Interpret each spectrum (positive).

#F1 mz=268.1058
47.977:7;
92.022:4 (C4H2N3+);
94.039:15 (C4H4N3+);
97.076:5 (C5H9N2+);
103.028:4;
109.047:11;
110.044:6;
119.032:60 (C4H7O4+);
120.028:6;
121.050:4;
122.058:7 (C7H8NO+);
125.000:5;
128.045:6 (C4H6N3O2+);
136.062:100;
137.052:20;
204.969:4;
239.145:8;
266.118:6
Interpretation: Ion C10H14N5O4+, likely [M+H]+ of C10H13N5O4; structure open. Likely class: Purine nucleosides. Confidence 0.95. Retention 2.6 min.
Structure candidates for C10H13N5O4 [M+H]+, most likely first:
  Adenosine, Nc1ncnc2c1ncn2C1OC(CO)C(O)C1O: 0.30
  Nc1ncnc2c1ncn2C(CO)OC(C=O)CO: 0.05
  4-(6-aminopurin-9-yl)-2-(hydroxymethyl)oxolane-3,4-diol, Nc1ncnc2c1ncn2C1(O)COC(CO)C1O: 0.05
  2-(hydroxymethyl)-5-(2-imino-1H-purin-9-yl)oxolane-3,4-diol, N=c1nc2c(c[nH]1)ncn2C1OC(CO)C(O)C1O: 0.03
  something else: 0.57

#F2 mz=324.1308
94.032:6;
97.027:29 (C5H5O2+);
99.046:5;
111.043:6 (C6H7O2+);
119.034:17;
120.047:7;
124.088:3;
129.051:13;
130.055:3;
136.061:100;
137.052:8;
189.084:5;
277.096:3;
279.101:4;
306.119:3;
307.126:4;
322.165:2;
324.131:27 (precursor)
Interpretation: Ion C13H18N5O5+, likely [M+H]+ of C13H17N5O5; structure open. Confidence 0.97. Retention 5.9 min.
Structure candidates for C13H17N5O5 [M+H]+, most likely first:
  propionyl adenylate, CCC(=O)OCC1OC(n2cnc3c(N)ncnc32)C(O)C1O: 0.14
  CCC(=O)OC1C(O)C(CO)OC1n1cnc2c(N)ncnc21: 0.09
  CCOC1OC2C(CO)OC(n3cnc4c(N)ncnc43)C2O1: 0.08
  COC1(C)OC2C(CO)OC(n3cnc4c(N)ncnc43)C2O1: 0.07
  CCC(=O)OC1C(CO)OC(n2cnc3c(N)ncnc32)C1O: 0.06
  something else: 0.56

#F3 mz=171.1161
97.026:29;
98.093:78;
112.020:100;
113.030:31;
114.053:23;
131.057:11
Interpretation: No confident match or formula. Retention 4.9 min.

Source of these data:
Organism or sample type: Bacteria (unidentified marine isolate)
MS platform: micrOTOF-Q II
Sample: medium: A1 liquid medium; method: C18 reverse phase, ESI positive, micrOTOF-Q II; material: bacterial culture extract; insecticidal activity class: B; extract: ethyl acetate
Title: Dataset Creation from GNPS Molcular Networking
